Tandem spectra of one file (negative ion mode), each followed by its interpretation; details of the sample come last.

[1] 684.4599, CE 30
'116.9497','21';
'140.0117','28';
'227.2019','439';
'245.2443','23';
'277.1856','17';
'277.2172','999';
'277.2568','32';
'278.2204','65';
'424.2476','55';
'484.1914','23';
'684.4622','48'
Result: PE 14:0_18:3, C37H68NO8P, [M-H]-; phosphatidylethanolamine by its class-specific fragments. Retention time: 8.4 min.
Fragment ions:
- m/z 227.2019 C14H27O2-
- m/z 277.2172 C18H29O2-
- m/z 424.2476 C19H39NO7P-
- m/z 684.4622 precursor

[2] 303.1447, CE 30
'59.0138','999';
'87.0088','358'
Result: The ion is C14H23O7-. Confidence 0.98. Retention time: 8.4 min.
Fragment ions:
- m/z 59.0138 C2H3O2-
- m/z 87.0088 C3H3O3-

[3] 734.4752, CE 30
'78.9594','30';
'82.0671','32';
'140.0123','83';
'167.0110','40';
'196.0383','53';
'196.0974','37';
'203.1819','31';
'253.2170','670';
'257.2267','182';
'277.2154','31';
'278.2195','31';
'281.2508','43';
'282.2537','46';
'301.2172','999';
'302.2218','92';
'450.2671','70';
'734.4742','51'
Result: Level 3: PE 16:1_20:5 | C41H70NO8P | [M-H]-. Chain lengths come from the fragments; sn-positions and double-bond positions are open. Retention time: 8.1 min.
Fragment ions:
- m/z 140.0123 C2H7NO4P-
- m/z 167.0110 C4H8O5P-
- m/z 196.0383 C5H11NO5P-
- m/z 253.2170 C16H29O2-
- m/z 257.2267 C19H29-
- m/z 301.2172 C20H29O2-
- m/z 734.4742 precursor

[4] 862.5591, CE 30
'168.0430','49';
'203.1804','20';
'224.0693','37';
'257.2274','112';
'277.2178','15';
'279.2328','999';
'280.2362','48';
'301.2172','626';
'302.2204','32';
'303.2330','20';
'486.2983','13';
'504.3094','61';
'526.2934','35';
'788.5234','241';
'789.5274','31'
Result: Head-group and chain ions give phosphatidylcholine: PC 18:2_20:5, C46H78NO8P, [M+CH3COO]-. Chain lengths come from the fragments; sn-positions and double-bond positions are open. Retention time: 8.0 min.
Fragment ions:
- m/z 168.0430 C4H11NO4P-
- m/z 257.2274 C19H29-
- m/z 279.2328 C18H31O2-
- m/z 301.2172 C20H29O2-
- m/z 504.3094 C25H47NO7P-
- m/z 788.5234 C45H75NO8P- (loss of C3H6O2)

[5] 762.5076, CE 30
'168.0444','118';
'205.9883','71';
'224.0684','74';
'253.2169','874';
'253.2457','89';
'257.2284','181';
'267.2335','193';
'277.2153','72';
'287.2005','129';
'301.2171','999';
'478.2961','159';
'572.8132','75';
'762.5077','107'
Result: Ion C43H73NO8P-, likely [M-H]- of C43H74NO8P; structure open. Class: Glycerophospholipids. Confidence 0.98. Retention time: 7.9 min.
Fragment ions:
- m/z 224.0684 C7H15NO5P-
- m/z 253.2169 C16H29O2-
- m/z 257.2284 C19H29-
- m/z 267.2335 C17H31O2-
- m/z 301.2171 C20H29O2-
- m/z 762.5077 precursor
Chance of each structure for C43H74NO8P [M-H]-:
- CCC=CCC=CCC=CCC=CCC=CCCCC(=O)OC(COC(=O)CCCCCCCC=CCCCCCC)COP(=O)(O)OCCN(C)C: 30%
- CCC=CCC=CCC=CCC=CCC=CCCCC(=O)OCC(COP(=O)(O)OCCN(C)C)OC(=O)CCCCCCCC=CCCCCCC: 18%
- other: 52%

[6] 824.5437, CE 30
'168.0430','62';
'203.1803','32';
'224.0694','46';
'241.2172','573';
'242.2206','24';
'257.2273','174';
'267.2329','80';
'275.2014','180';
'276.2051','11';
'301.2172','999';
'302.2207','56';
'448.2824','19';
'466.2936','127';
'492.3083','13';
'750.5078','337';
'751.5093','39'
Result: PC 15:0_20:5, C43H76NO8P, [M+CH3COO]-; phosphatidylcholine by its class-specific fragments. Retention time: 8.1 min.
Fragment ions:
- m/z 168.0430 C4H11NO4P-
- m/z 224.0694 C7H15NO5P-
- m/z 241.2172 C15H29O2-
- m/z 257.2273 C19H29-
- m/z 267.2329 C17H31O2-
- m/z 275.2014 C18H27O2-
- m/z 301.2172 C20H29O2-
- m/z 466.2936 C22H45NO7P-
- m/z 750.5078 C42H73NO8P- (loss of C3H6O2)

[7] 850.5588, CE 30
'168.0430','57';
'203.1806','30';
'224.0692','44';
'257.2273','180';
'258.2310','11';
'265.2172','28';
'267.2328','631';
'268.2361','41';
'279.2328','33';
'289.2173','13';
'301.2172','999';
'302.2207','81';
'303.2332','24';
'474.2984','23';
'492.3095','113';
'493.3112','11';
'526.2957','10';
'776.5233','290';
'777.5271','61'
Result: Lipid: PC 17:1_20:5 (C45H78NO8P, [M+CH3COO]-). Retention time: 8.3 min.
Fragment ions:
- m/z 168.0430 C4H11NO4P-
- m/z 224.0692 C7H15NO5P-
- m/z 257.2273 C19H29-
- m/z 267.2328 C17H31O2-
- m/z 301.2172 C20H29O2-
- m/z 492.3095 C24H47NO7P-
- m/z 776.5233 C44H75NO8P- (loss of C3H6O2)

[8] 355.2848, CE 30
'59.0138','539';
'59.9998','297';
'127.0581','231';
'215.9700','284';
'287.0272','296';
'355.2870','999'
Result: The ion is C21H39O4-. Confidence 0.96. Retention time: 8.1 min.
Fragment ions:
- m/z 59.0138 C2H3O2-
- m/z 355.2870 precursor

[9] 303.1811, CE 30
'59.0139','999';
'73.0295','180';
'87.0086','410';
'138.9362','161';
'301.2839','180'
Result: The ion is C15H27O6-. Confidence 0.94. Retention time: 7.9 min.
Fragment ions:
- m/z 59.0139 C2H3O2-
- m/z 73.0295 C3H5O2-
- m/z 87.0086 C3H3O3-

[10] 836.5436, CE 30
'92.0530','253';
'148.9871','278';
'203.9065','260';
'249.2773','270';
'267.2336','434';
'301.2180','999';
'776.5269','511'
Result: Fragments are those of a phosphatidylcholine. Mass fits PC 17:1_20:5, C45H78NO8P, as [M+HCOO]-. Double-bond positions are not determined. Retention time: 8.3 min.
Fragment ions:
- m/z 267.2336 C17H31O2-
- m/z 301.2180 C20H29O2-

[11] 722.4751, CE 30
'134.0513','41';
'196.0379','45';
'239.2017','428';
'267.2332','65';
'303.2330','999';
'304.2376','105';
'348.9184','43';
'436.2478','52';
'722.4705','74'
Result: [M-H]- of PE 15:1_20:4, C40H70NO8P (rule-based lipid annotation). Chain lengths come from the fragments; sn-positions and double-bond positions are open. Retention time: 8.3 min.
Fragment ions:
- m/z 196.0379 C5H11NO5P-
- m/z 239.2017 C15H27O2-
- m/z 267.2332 C17H31O2-
- m/z 303.2330 C20H31O2-
- m/z 436.2478 C20H39NO7P-
- m/z 722.4705 precursor

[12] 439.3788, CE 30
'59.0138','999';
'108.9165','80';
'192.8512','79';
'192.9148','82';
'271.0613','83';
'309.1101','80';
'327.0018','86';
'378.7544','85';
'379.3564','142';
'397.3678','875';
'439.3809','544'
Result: The ion is C27H51O4-. Confidence 1.00. Retention time: 8.1 min.
Fragment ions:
- m/z 59.0138 C2H3O2-
- m/z 397.3678 C25H49O3- (loss of C2H2O)
- m/z 439.3809 precursor

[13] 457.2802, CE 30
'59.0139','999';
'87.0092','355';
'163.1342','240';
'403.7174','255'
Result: The ion is C24H41O8-. Confidence 0.92. Retention time: 8.0 min.
Fragment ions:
- m/z 59.0139 C2H3O2-
- m/z 87.0092 C3H3O3-
- m/z 163.1342 C8H19O3-

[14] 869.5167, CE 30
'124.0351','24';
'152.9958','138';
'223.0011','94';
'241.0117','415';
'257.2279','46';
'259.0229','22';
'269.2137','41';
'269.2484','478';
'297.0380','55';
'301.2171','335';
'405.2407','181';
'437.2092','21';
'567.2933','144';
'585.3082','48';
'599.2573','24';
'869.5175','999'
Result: [M-H]- of PI 17:0_20:5, C46H79O13P (rule-based lipid annotation). Retention time: 8.2 min.
Fragment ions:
- m/z 152.9958 C3H6O5P-
- m/z 223.0011 C6H8O7P-
- m/z 241.0117 C6H10O8P-
- m/z 257.2279 C19H29-
- m/z 259.0229 C6H12O9P-
- m/z 269.2484 C17H33O2-
- m/z 297.0380 C9H14O9P-
- m/z 301.2171 C20H29O2-
- m/z 405.2407 C20H38O6P-
- m/z 437.2092 C23H34O6P-
- m/z 567.2933 C26H48O11P-
- m/z 869.5175 precursor

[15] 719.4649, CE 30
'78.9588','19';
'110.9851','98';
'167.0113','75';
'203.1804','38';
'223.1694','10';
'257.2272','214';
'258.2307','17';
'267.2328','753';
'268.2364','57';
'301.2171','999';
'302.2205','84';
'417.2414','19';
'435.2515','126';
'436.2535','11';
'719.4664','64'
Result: Ion C41H68O8P-, likely [M-H]- of C41H69O8P; structure open. Class: Glycerophospholipids. Confidence 1.00. Retention time: 7.9 min.
Fragment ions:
- m/z 110.9851 CH4O4P-
- m/z 167.0113 C4H8O5P-
- m/z 257.2272 C19H29-
- m/z 267.2328 C17H31O2-
- m/z 301.2171 C20H29O2-
- m/z 435.2515 C21H40O7P-
- m/z 719.4664 precursor
Chance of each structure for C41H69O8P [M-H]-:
- CCC=CCC=CCC=CCC=CCC=CCCCC(=O)OC(COC(=O)CCCCCCCC=CCCCCCCC)COP(=O)(O)OC: 49%
- CCC=CCC=CCC=CCC=CCCCCC(=O)OC(COC(=O)CCCCCCCC=CCC=CCCCCCC)COP(=O)(O)OC: 3%
- CCC=CCC=CCC=CCC=CCC=CCCCC(=O)OCC(COP(=O)(O)OC)OC(=O)CCCCCCCC=CCCCCCCC (in silico): 3%
- other: 45%

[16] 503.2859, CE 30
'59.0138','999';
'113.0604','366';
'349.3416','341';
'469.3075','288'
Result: The ion is C25H43O10-. Another ion of the same compound would help confirm this. Confidence 0.90. Retention time: 8.0 min.
Fragment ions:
- m/z 59.0138 C2H3O2-
- m/z 113.0604 C6H9O2-

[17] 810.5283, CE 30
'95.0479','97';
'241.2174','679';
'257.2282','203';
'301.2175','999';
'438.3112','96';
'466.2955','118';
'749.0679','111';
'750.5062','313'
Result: Lipid: PC 15:0_20:5 (C43H76NO8P, [M+HCOO]-). Double-bond positions are not determined. Retention time: 8.1 min.
Fragment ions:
- m/z 241.2174 C15H29O2-
- m/z 257.2282 C19H29-
- m/z 301.2175 C20H29O2-
- m/z 750.5062 C42H73NO8P- (loss of C2H4O2)

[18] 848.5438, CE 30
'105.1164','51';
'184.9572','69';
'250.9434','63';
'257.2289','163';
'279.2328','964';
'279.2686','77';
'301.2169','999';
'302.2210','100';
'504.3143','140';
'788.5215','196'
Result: [M+HCOO]- of PC 18:2_20:5, C46H78NO8P (rule-based lipid annotation). Double-bond positions are not determined. Retention time: 8.0 min.
Fragment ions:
- m/z 279.2328 C18H31O2-
- m/z 279.2686 C19H35O-
- m/z 301.2169 C20H29O2-
- m/z 788.5215 C45H75NO8P- (loss of C2H4O2)

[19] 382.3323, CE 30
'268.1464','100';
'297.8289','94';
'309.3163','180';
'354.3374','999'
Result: The ion is C23H44NO3-. Confidence 0.97. Retention time: 8.3 min.
Fragment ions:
- m/z 309.3163 C21H41O- (loss of C2H3NO2)
- m/z 354.3374 C22H44NO2- (loss of CO)

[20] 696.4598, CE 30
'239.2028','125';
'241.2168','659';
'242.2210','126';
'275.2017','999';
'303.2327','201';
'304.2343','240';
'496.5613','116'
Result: Ion C38H67NO8P-, likely [M-H]- of C38H68NO8P; structure open. Class: Glycerophospholipids. Confidence 0.98. Retention time: 7.9 min.
Fragment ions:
- m/z 241.2168 C15H29O2-
- m/z 275.2017 C18H27O2-
- m/z 303.2327 C20H31O2-

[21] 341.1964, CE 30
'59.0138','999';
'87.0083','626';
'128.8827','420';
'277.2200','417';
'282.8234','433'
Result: The ion is C18H29O6-. Confidence 0.97. Retention time: 8.2 min.
Fragment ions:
- m/z 59.0138 C2H3O2-
- m/z 87.0083 C3H3O3-

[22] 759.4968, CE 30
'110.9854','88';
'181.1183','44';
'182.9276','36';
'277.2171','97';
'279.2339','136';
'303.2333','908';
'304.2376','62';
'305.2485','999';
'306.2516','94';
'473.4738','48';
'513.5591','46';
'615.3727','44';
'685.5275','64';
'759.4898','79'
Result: Ion C44H72O8P-, likely [M-H]- of C44H73O8P; structure open. Class: Glycerophospholipids. Confidence 0.97. Retention time: 8.4 min.
Fragment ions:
- m/z 110.9854 CH4O4P-
- m/z 277.2171 C18H29O2-
- m/z 303.2333 C20H31O2-
- m/z 305.2485 C20H33O2-
- m/z 473.4738 C33H61O-
- m/z 759.4898 precursor
Chance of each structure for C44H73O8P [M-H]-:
- CCC=CCC=CCC=CCC=CCCCCCCC(=O)OC(COC(=O)CCCCCCCCCC=CCC=CCC=CCC)COP(=O)(O)OC: 49%
- other: 51%

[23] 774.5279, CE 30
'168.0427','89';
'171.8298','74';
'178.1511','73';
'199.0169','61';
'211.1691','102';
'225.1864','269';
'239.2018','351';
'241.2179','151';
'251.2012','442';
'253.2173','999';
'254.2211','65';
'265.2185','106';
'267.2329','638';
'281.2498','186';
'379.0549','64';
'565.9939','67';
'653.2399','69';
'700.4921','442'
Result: Lipid: PC 31:2 (C39H74NO8P, [M+CH3COO]-). Sum composition; the individual chains are not resolved. Retention time: 8.1 min.
Fragment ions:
- m/z 168.0427 C4H11NO4P-
- m/z 199.0169 C8H8O4P-
- m/z 225.1864 C14H25O2-
- m/z 239.2018 C15H27O2-
- m/z 241.2179 C15H29O2-
- m/z 251.2012 C16H27O2-
- m/z 253.2173 C16H29O2-
- m/z 267.2329 C17H31O2-
- m/z 700.4921 C38H71NO8P- (loss of C3H6O2)

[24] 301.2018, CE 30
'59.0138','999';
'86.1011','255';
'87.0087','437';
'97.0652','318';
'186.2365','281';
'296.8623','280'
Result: The ion is C16H29O5-. Confidence 0.97. Retention time: 8.4 min.
Fragment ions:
- m/z 59.0138 C2H3O2-
- m/z 87.0087 C3H3O3-
- m/z 97.0652 C6H9O-

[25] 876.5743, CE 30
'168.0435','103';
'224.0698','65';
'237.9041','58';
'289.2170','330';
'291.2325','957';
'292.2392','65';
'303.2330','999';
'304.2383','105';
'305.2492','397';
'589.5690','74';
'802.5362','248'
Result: Level 3: PC 39:7 | C47H80NO8P | [M+CH3COO]-. Only the total of carbons and double bonds is known. Retention time: 8.4 min.
Fragment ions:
- m/z 168.0435 C4H11NO4P-
- m/z 224.0698 C7H15NO5P-
- m/z 289.2170 C19H29O2-
- m/z 291.2325 C19H31O2-
- m/z 303.2330 C20H31O2-
- m/z 305.2492 C20H33O2-

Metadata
Sample origin: Caenorhabditis elegans
Acquired on: Thermo Orbitrap ID-X Tribrid
Study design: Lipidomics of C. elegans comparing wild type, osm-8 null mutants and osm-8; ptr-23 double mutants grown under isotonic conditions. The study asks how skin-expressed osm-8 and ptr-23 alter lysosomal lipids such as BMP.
Time: day 1 adult
Genotype: wild type
Method: negative mode lipidomics, C18
Material: whole worms (day 1 adults)
Medium: NGM plates with OP50, 51 mM NaCl
Dataset: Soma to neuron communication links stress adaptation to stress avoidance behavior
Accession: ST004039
